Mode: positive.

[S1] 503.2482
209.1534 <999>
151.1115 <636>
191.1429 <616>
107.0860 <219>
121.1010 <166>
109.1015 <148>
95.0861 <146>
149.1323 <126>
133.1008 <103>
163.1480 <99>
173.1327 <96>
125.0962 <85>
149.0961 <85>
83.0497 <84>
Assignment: Ion formula C24H39O11+; adduct and structure open. Likely class: Fatty Acyls. Confidence 0.99. CE 27.5.
Peak formulas, by exact mass: 83.0497 C5H7O+; 95.0861 C7H11+; 107.0860 C8H11+; 109.1015 C8H13+; 121.1010 C9H13+; 125.0962 C8H13O+; 133.1008 C10H13+; 149.0961 C10H13O+; 149.1323 C11H17+; 151.1115 C10H15O+; 163.1480 C12H19+; 173.1327 C13H17+; 191.1429 C13H19O+; 209.1534 C13H21O2+

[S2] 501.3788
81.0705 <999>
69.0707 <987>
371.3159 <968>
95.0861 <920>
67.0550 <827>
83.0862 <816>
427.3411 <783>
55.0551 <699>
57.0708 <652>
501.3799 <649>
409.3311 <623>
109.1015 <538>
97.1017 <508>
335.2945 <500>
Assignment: Best formula C28H52O7 as [M+H]+; not identified further. CE 27.5.
Peak formulas, by exact mass: 55.0551 C4H7+; 57.0708 C4H9+; 67.0550 C5H7+; 69.0707 C5H9+; 81.0705 C6H9+; 83.0862 C6H11+; 95.0861 C7H11+; 97.1017 C7H13+; 109.1015 C8H13+; 335.2945 C22H39O2+ loss of C6H14O5; 371.3159 C22H43O4+ loss of C6H10O3; 409.3311 C25H45O4+ loss of C3H8O3; 427.3411 C25H47O5+ loss of C3H6O2; 501.3799 precursor

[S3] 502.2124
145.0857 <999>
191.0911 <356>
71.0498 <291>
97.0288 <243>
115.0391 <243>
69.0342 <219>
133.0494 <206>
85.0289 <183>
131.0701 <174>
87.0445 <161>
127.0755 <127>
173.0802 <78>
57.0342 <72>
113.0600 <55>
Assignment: Likely formula C19H32O14 ([M+NH4]+, ion C19H36NO14+). Confidence 0.98. CE 27.5.
Peak formulas, by exact mass: 57.0342 C3H5O+; 69.0342 C4H5O+; 71.0498 C4H7O+; 85.0289 C4H5O2+; 87.0445 C4H7O2+; 97.0288 C5H5O2+; 113.0600 C6H9O2+; 115.0391 C5H7O3+; 127.0755 C7H11O2+; 131.0701 C6H11O3+; 133.0494 C5H9O4+; 145.0857 C7H13O3+; 173.0802 C8H13O4+; 191.0911 C8H15O5+

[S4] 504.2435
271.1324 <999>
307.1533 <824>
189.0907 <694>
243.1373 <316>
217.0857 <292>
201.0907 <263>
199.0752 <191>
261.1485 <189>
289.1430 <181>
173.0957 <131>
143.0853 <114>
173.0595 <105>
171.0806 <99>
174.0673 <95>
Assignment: Likely formula C23H34O11 ([M+NH4]+, ion C23H38NO11+). Confidence 0.99. CE 27.5.
Peak formulas, by exact mass: 143.0853 C11H11+; 171.0806 C12H11O+; 173.0595 C11H9O2+; 173.0957 C12H13O+; 189.0907 C12H13O2+; 199.0752 C13H11O2+; 201.0907 C13H13O2+; 217.0857 C13H13O3+; 243.1373 C16H19O2+; 261.1485 C16H21O3+; 271.1324 C17H19O3+; 307.1533 C17H23O5+ loss of C6H15NO6

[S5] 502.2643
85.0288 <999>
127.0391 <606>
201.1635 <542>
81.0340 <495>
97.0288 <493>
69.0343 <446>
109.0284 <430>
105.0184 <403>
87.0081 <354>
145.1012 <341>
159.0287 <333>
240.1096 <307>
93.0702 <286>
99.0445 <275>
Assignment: Likely formula C24H36O10 ([M+NH4]+, ion C24H40NO10+). Likely class: Prenol lipids. Confidence 0.94. CE 27.5.
Peak formulas, by exact mass: 69.0343 C4H5O+; 81.0340 C5H5O+; 85.0288 C4H5O2+; 87.0081 C3H3O3+; 93.0702 C7H9+; 97.0288 C5H5O2+; 99.0445 C5H7O2+; 105.0184 C3H5O4+; 109.0284 C6H5O2+; 127.0391 C6H7O3+; 145.1012 C11H13+; 159.0287 C6H7O5+; 201.1635 C15H21+

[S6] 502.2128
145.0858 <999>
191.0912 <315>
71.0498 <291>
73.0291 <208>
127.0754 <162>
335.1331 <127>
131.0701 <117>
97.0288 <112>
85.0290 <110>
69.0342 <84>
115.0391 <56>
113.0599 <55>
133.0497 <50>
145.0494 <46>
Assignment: Likely formula C19H32O14 ([M+NH4]+, ion C19H36NO14+). Confidence 0.97. CE 27.5.
Peak formulas, by exact mass: 69.0342 C4H5O+; 71.0498 C4H7O+; 73.0291 C3H5O2+; 85.0290 C4H5O2+; 97.0288 C5H5O2+; 113.0599 C6H9O2+; 115.0391 C5H7O3+; 127.0754 C7H11O2+; 131.0701 C6H11O3+; 133.0497 C5H9O4+; 145.0494 C6H9O4+; 145.0858 C7H13O3+; 191.0912 C8H15O5+; 335.1331 C14H23O9+ loss of C5H13NO5

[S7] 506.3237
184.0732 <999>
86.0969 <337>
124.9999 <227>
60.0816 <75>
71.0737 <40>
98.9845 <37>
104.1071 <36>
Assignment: [M+H]+ of LPC 17:2, C25H48NO7P (rule-based lipid annotation). The chain is known only by its carbons and double bonds. CE 27.5.
Peak formulas, by exact mass: 60.0816 C3H10N+; 86.0969 C5H12N+; 124.9999 C2H6O4P+; 184.0732 C5H15NO4P+

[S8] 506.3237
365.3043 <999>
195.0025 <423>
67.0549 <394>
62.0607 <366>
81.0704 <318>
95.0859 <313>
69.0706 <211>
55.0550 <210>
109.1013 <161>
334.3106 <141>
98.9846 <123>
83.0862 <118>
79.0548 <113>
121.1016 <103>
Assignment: LPE 20:2, C25H48NO7P, [M+H]+; lysophosphatidylethanolamine by its class-specific fragments. CE 27.5.
Peak formulas, by exact mass: 55.0550 C4H7+; 62.0607 C2H8NO+; 67.0549 C5H7+; 69.0706 C5H9+; 79.0548 C6H7+; 81.0704 C6H9+; 83.0862 C6H11+; 95.0859 C7H11+; 98.9846 H4O4P+; 109.1013 C8H13+; 121.1016 C9H13+; 334.3106 C22H40NO+ loss of C3H9O6P; 365.3043 C23H41O3+ loss of C2H8NO4P

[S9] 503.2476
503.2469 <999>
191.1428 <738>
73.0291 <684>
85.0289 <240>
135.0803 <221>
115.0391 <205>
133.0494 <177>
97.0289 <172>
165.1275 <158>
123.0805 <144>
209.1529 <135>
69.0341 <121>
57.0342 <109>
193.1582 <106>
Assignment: Ion formula C24H39O11+; adduct and structure open. Confidence 0.99. CE 27.5.
Peak formulas, by exact mass: 57.0342 C3H5O+; 69.0341 C4H5O+; 73.0291 C3H5O2+; 85.0289 C4H5O2+; 97.0289 C5H5O2+; 115.0391 C5H7O3+; 123.0805 C8H11O+; 133.0494 C5H9O4+; 135.0803 C9H11O+; 165.1275 C11H17O+; 191.1428 C13H19O+; 193.1582 C13H21O+; 209.1529 C13H21O2+; 503.2469 precursor

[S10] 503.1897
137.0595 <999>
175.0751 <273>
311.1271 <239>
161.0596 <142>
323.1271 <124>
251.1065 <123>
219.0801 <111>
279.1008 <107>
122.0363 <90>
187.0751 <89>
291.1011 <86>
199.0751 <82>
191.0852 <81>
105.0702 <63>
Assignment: Ion formula C26H31O10+; adduct and structure open. Confidence 1.00. CE 27.5.
Peak formulas, by exact mass: 105.0702 C8H9+; 137.0595 C8H9O2+; 161.0596 C10H9O2+; 175.0751 C11H11O2+; 187.0751 C12H11O2+; 191.0852 C15H11+; 199.0751 C13H11O2+; 219.0801 C16H11O+; 251.1065 C17H15O2+; 279.1008 C18H15O3+; 291.1011 C19H15O3+; 311.1271 C19H19O4+ loss of C7H12O6; 323.1271 C20H19O4+ loss of C6H12O6

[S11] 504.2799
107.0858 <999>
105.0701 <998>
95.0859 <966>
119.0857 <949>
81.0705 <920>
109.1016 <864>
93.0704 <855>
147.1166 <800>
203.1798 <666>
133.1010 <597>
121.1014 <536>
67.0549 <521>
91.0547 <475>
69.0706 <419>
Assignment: Likely formula C24H38O10 ([M+NH4]+, ion C24H42NO10+). Confidence 0.98. CE 27.5.
Peak formulas, by exact mass: 67.0549 C5H7+; 69.0706 C5H9+; 81.0705 C6H9+; 91.0547 C7H7+; 93.0704 C7H9+; 95.0859 C7H11+; 105.0701 C8H9+; 107.0858 C8H11+; 109.1016 C8H13+; 119.0857 C9H11+; 121.1014 C9H13+; 133.1010 C10H13+; 147.1166 C11H15+; 203.1798 C15H23+

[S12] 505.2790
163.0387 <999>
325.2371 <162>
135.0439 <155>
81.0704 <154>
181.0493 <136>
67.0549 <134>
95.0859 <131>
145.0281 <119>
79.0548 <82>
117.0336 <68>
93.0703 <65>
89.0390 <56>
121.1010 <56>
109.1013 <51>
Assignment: Ion formula C28H41O8+; adduct and structure open. Confidence 0.99. CE 27.5.
Peak formulas, by exact mass: 67.0549 C5H7+; 79.0548 C6H7+; 81.0704 C6H9+; 89.0390 C7H5+; 93.0703 C7H9+; 95.0859 C7H11+; 109.1013 C8H13+; 117.0336 C8H5O+; 121.1010 C9H13+; 135.0439 C8H7O2+; 145.0281 C9H5O2+; 163.0387 C9H7O3+; 181.0493 C9H9O4+; 325.2371 C19H33O4+ loss of C9H8O4

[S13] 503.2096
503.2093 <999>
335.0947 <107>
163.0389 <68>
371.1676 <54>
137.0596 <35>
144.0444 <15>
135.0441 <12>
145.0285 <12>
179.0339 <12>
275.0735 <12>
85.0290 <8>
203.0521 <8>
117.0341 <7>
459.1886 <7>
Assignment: Likely formula C21H36O12 ([M+Na]+, ion C21H36NaO12+). Confidence 0.98. CE 27.5.
Peak formulas, by exact mass: 85.0290 C4H5O2+; 117.0341 C8H5O+; 135.0441 C8H7O2+; 137.0596 C8H9O2+; 145.0285 C9H5O2+; 163.0389 C9H7O3+; 179.0339 C9H7O4+; 203.0521 C6H12NaO6+; 275.0735 C9H16NaO8+; 335.0947 C11H20NaO10+ loss of C10H16O2; 371.1676 C16H28NaO8+ loss of C5H8O4; 503.2093 precursor

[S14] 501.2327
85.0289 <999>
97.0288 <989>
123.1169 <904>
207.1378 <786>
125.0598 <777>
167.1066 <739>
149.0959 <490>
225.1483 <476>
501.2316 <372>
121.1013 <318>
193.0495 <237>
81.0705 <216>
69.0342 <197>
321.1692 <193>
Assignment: Tentative composition C24H37O11+. Confidence 0.78. CE 27.5.
Peak formulas, by exact mass: 69.0342 C4H5O+; 81.0705 C6H9+; 85.0289 C4H5O2+; 97.0288 C5H5O2+; 121.1013 C9H13+; 123.1169 C9H15+; 125.0598 C7H9O2+; 149.0959 C10H13O+; 167.1066 C10H15O2+; 193.0495 C10H9O4+; 207.1378 C13H19O2+; 225.1483 C13H21O3+; 321.1692 C18H25O5+ loss of C6H12O6; 501.2316 precursor

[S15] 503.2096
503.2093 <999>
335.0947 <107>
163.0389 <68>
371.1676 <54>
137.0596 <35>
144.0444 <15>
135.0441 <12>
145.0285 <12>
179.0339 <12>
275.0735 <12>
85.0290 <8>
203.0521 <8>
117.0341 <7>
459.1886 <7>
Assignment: Likely formula C21H36O12 ([M+Na]+, ion C21H36NaO12+). Confidence 0.98. CE 27.5.
Peak formulas, by exact mass: 85.0290 C4H5O2+; 117.0341 C8H5O+; 135.0441 C8H7O2+; 137.0596 C8H9O2+; 145.0285 C9H5O2+; 163.0389 C9H7O3+; 179.0339 C9H7O4+; 203.0521 C6H12NaO6+; 275.0735 C9H16NaO8+; 335.0947 C11H20NaO10+ loss of C10H16O2; 371.1676 C16H28NaO8+ loss of C5H8O4; 503.2093 precursor

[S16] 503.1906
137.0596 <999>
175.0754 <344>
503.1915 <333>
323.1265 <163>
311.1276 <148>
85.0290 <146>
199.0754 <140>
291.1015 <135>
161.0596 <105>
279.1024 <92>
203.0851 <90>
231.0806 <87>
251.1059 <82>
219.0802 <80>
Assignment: Ion formula C26H31O10+; adduct and structure open. Confidence 1.00. CE 27.5.
Peak formulas, by exact mass: 85.0290 C4H5O2+; 137.0596 C8H9O2+; 161.0596 C10H9O2+; 175.0754 C11H11O2+; 199.0754 C13H11O2+; 203.0851 C16H11+; 219.0802 C16H11O+; 231.0806 C17H11O+; 251.1059 C17H15O2+; 279.1024 C18H15O3+; 291.1015 C19H15O3+; 311.1276 C19H19O4+ loss of C7H12O6; 503.1915 precursor

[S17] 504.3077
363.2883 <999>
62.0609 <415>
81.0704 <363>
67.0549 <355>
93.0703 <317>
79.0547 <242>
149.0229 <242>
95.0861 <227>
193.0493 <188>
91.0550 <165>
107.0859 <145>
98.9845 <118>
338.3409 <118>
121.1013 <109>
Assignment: LPE 20:3, C25H46NO7P, [M+H]+; lysophosphatidylethanolamine by its class-specific fragments. CE 27.5.
Peak formulas, by exact mass: 62.0609 C2H8NO+; 67.0549 C5H7+; 79.0547 C6H7+; 81.0704 C6H9+; 91.0550 C7H7+; 93.0703 C7H9+; 95.0861 C7H11+; 98.9845 H4O4P+; 107.0859 C8H11+; 121.1013 C9H13+; 149.0229 C8H5O3+; 193.0493 C10H9O4+; 338.3409 C22H44NO+ loss of C3H3O6P; 363.2883 C23H39O3+ loss of C2H8NO4P

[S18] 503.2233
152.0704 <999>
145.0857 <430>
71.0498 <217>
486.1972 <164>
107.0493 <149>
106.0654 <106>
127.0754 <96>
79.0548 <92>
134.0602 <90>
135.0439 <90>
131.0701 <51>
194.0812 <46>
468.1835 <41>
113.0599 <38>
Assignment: Best formula C22H31NO11 as [M+NH4]+; not identified further. CE 27.5.
Peak formulas, by exact mass: 71.0498 C4H7O+; 79.0548 C6H7+; 106.0654 C7H8N+; 107.0493 C7H7O+; 127.0754 C7H11O2+; 131.0701 C6H11O3+; 134.0602 C8H8NO+; 135.0439 C8H7O2+; 145.0857 C7H13O3+; 152.0704 C8H10NO2+; 194.0812 C10H12NO3+; 486.1972 C22H32NO11+ loss of NH3

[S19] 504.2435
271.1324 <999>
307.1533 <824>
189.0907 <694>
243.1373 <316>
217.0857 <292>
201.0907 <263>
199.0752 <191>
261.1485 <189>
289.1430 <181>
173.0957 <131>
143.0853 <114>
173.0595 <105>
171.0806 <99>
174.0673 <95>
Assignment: Likely formula C23H34O11 ([M+NH4]+, ion C23H38NO11+). Confidence 0.99. CE 27.5.
Peak formulas, by exact mass: 143.0853 C11H11+; 171.0806 C12H11O+; 173.0595 C11H9O2+; 173.0957 C12H13O+; 189.0907 C12H13O2+; 199.0752 C13H11O2+; 201.0907 C13H13O2+; 217.0857 C13H13O3+; 243.1373 C16H19O2+; 261.1485 C16H21O3+; 271.1324 C17H19O3+; 307.1533 C17H23O5+ loss of C6H15NO6

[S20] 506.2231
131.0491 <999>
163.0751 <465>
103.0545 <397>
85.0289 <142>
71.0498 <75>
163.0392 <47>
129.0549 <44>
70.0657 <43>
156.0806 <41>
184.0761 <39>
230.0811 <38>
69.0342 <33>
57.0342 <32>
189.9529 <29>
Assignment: Likely formula C22H32O12 ([M+NH4]+, ion C22H36NO12+). Confidence 0.96. CE 27.5.
Structure candidates for C22H32O12 [M+NH4]+, most likely first: 19% COc1cc(C=CCO)ccc1OC1OC(COC2OC(C)C(O)C(O)C2O)C(O)C(O)C1O; 81% something else
Peak formulas, by exact mass: 71.0498 C4H7O+; 85.0289 C4H5O2+; 103.0545 C8H7+; 129.0549 C6H9O3+; 131.0491 C9H7O+; 156.0806 C11H10N+; 163.0392 C9H7O3+; 163.0751 C10H11O2+

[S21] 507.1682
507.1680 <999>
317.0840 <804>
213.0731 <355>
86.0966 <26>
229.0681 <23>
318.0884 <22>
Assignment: Likely formula C19H32O14 ([M+Na]+, ion C19H32NaO14+). Confidence 0.97. CE 27.5.
Peak formulas, by exact mass: 213.0731 C8H14NaO5+; 317.0840 C11H18NaO9+ loss of C8H14O5; 507.1680 precursor

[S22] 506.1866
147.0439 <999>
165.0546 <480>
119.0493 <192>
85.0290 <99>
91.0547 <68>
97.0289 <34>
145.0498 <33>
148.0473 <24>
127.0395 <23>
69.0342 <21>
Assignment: Likely formula C21H28O13 ([M+NH4]+, ion C21H32NO13+). Likely class: Cinnamic acids and derivatives. Confidence 1.00. CE 27.5.
Structure candidates for C21H28O13 [M+NH4]+, most likely first: 20% O=C(C=Cc1ccc(OC2OC(CO)C(O)C(O)C2O)cc1)OC1OC(CO)C(O)C(O)C1O (in silico); 80% something else
Peak formulas, by exact mass: 85.0290 C4H5O2+; 91.0547 C7H7+; 119.0493 C8H7O+; 147.0439 C9H7O2+; 165.0546 C9H9O3+

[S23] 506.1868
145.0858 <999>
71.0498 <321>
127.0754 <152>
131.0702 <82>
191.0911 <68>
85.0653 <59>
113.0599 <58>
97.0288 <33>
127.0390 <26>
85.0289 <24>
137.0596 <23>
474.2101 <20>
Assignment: Ion C21H32NO13+; neutral C21H28O13, RDBE 8; structure open. CE 27.5.
Peak formulas, by exact mass: 71.0498 C4H7O+; 85.0653 C5H9O+; 113.0599 C6H9O2+; 127.0754 C7H11O2+; 131.0702 C6H11O3+; 145.0858 C7H13O3+; 191.0911 C8H15O5+

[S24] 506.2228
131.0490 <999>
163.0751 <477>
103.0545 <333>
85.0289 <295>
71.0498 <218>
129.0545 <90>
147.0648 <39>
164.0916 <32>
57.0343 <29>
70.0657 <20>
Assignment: Likely formula C22H32O12 ([M+NH4]+, ion C22H36NO12+). Confidence 0.99. CE 27.5.
Structure candidates for C22H32O12 [M+NH4]+, most likely first: 19% COc1cc(C=CCO)ccc1OC1OC(COC2OC(C)C(O)C(O)C2O)C(O)C(O)C1O; 81% something else
Peak formulas, by exact mass: 71.0498 C4H7O+; 85.0289 C4H5O2+; 103.0545 C8H7+; 129.0545 C6H9O3+; 131.0490 C9H7O+; 163.0751 C10H11O2+

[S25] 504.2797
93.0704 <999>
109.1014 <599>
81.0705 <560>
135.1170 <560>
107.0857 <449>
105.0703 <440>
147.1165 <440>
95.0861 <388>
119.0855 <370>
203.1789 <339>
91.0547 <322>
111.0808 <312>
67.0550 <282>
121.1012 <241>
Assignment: Likely formula C24H38O10 ([M+NH4]+, ion C24H42NO10+). Confidence 0.97. CE 27.5.
Peak formulas, by exact mass: 67.0550 C5H7+; 81.0705 C6H9+; 91.0547 C7H7+; 93.0704 C7H9+; 95.0861 C7H11+; 105.0703 C8H9+; 107.0857 C8H11+; 109.1014 C8H13+; 111.0808 C7H11O+; 119.0855 C9H11+; 121.1012 C9H13+; 135.1170 C10H15+; 147.1165 C11H15+; 203.1789 C15H23+

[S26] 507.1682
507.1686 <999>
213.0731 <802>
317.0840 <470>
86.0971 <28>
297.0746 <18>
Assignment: Likely formula C19H32O14 ([M+Na]+, ion C19H32NaO14+). Confidence 0.97. CE 27.5.
Peak formulas, by exact mass: 213.0731 C8H14NaO5+; 317.0840 C11H18NaO9+ loss of C8H14O5; 507.1686 precursor

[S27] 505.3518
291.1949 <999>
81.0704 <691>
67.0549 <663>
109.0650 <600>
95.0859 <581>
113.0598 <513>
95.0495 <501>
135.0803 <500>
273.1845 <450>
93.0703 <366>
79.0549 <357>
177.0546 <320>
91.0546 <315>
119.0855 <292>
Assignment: Ion formula C30H49O6+; adduct and structure open. Confidence 0.98. CE 27.5.
Peak formulas, by exact mass: 67.0549 C5H7+; 79.0549 C6H7+; 81.0704 C6H9+; 91.0546 C7H7+; 93.0703 C7H9+; 95.0495 C6H7O+; 95.0859 C7H11+; 109.0650 C7H9O+; 113.0598 C6H9O2+; 119.0855 C9H11+; 135.0803 C9H11O+; 177.0546 C10H9O3+; 273.1845 C18H25O2+; 291.1949 C18H27O3+

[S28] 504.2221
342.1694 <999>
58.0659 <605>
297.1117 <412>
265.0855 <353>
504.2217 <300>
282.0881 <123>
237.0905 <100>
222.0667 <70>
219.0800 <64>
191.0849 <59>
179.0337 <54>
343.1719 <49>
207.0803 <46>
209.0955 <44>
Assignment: Ion formula C26H34NO9+; adduct and structure open. Likely class: Aporphines. Confidence 0.99. CE 27.5.
Structure candidates for C26H34NO9 [M]+, most likely first: 8% COc1ccc2c(c1O)-c1c(OC3OC(CO)C(O)C(O)C3O)c(OC)cc3c1C(C2)[N+](C)(C)CC3 (in silico); 3% COc1cc2c3c(c1O)-c1c(ccc(OC)c1OC1OC(CO)C(O)C(O)C1O)CC3[N+](C)(C)CC2 (in silico); 3% COc1ccc2c(c1O)-c1c(OC)c(OC3OC(CO)C(O)C(O)C3O)cc3c1C(C2)[N+](C)(C)CC3 (in silico); 86% something else
Peak formulas, by exact mass: 58.0659 C3H8N+; 179.0337 C9H7O4+; 191.0849 C15H11+; 207.0803 C15H11O+; 209.0955 C15H13O+; 219.0800 C16H11O+; 237.0905 C16H13O2+; 265.0855 C17H13O3+; 282.0881 C17H14O4+•; 297.1117 C18H17O4+; 342.1694 C20H24NO4+ loss of C6H10O5; 504.2217 precursor

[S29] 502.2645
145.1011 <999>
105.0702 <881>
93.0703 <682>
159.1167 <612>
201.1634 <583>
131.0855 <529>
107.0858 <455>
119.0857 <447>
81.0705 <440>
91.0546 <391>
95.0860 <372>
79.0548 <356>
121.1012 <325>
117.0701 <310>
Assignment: Likely formula C24H36O10 ([M+NH4]+, ion C24H40NO10+). Confidence 0.97. CE 27.5.
Peak formulas, by exact mass: 79.0548 C6H7+; 81.0705 C6H9+; 91.0546 C7H7+; 93.0703 C7H9+; 95.0860 C7H11+; 105.0702 C8H9+; 107.0858 C8H11+; 117.0701 C9H9+; 119.0857 C9H11+; 121.1012 C9H13+; 131.0855 C10H11+; 145.1011 C11H13+; 159.1167 C12H15+; 201.1634 C15H21+

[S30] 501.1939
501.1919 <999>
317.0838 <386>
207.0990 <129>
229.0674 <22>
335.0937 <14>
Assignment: Likely formula C21H34O12 ([M+Na]+, ion C21H34NaO12+). Confidence 0.98. CE 27.5.
Structure candidates for C21H34O12 [M+Na]+, most likely first: 16% CC(C)(O)C1CC=C(C(=O)OC2OC(COC3OCC(O)C(O)C3O)C(O)C(O)C2O)CC1; 84% something else
Peak formulas, by exact mass: 207.0990 C10H16NaO3+; 317.0838 C11H18NaO9+ loss of C10H16O3; 501.1919 precursor

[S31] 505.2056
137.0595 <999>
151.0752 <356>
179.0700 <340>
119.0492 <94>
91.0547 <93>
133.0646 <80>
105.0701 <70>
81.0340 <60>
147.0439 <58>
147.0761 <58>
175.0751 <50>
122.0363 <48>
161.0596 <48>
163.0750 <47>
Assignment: Ion formula C26H33O10+; adduct and structure open. Confidence 0.98. CE 27.5.
Peak formulas, by exact mass: 81.0340 C5H5O+; 91.0547 C7H7+; 105.0701 C8H9+; 119.0492 C8H7O+; 133.0646 C9H9O+; 137.0595 C8H9O2+; 147.0439 C9H7O2+; 151.0752 C9H11O2+; 161.0596 C10H9O2+; 163.0750 C10H11O2+; 175.0751 C11H11O2+; 179.0700 C10H11O3+

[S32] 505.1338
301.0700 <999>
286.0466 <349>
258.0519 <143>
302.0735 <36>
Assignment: Ion formula C24H25O12+; adduct and structure open. Likely class: Flavonoids. Confidence 0.99. CE 27.5.
Peak formulas, by exact mass: 258.0519 C14H10O5+•; 286.0466 C15H10O6+•; 301.0700 C16H13O6+

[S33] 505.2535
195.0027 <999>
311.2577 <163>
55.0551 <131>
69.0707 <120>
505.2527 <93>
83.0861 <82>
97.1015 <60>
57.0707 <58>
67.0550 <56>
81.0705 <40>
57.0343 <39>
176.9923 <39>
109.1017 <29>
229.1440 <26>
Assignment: Likely formula C22H43O9P ([M+Na]+, ion C22H43NaO9P+). Likely class: Glycerophospholipids. Confidence 0.96. CE 27.5.
Peak formulas, by exact mass: 55.0551 C4H7+; 57.0707 C4H9+; 67.0550 C5H7+; 69.0707 C5H9+; 81.0705 C6H9+; 83.0861 C6H11+; 97.1015 C7H13+; 195.0027 C3H9NaO6P+; 311.2577 C19H35O3+ loss of C3H8NaO6P; 505.2527 precursor

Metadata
Source given for the study: Clematis chinensis
MS platform: Q Exactive
Project: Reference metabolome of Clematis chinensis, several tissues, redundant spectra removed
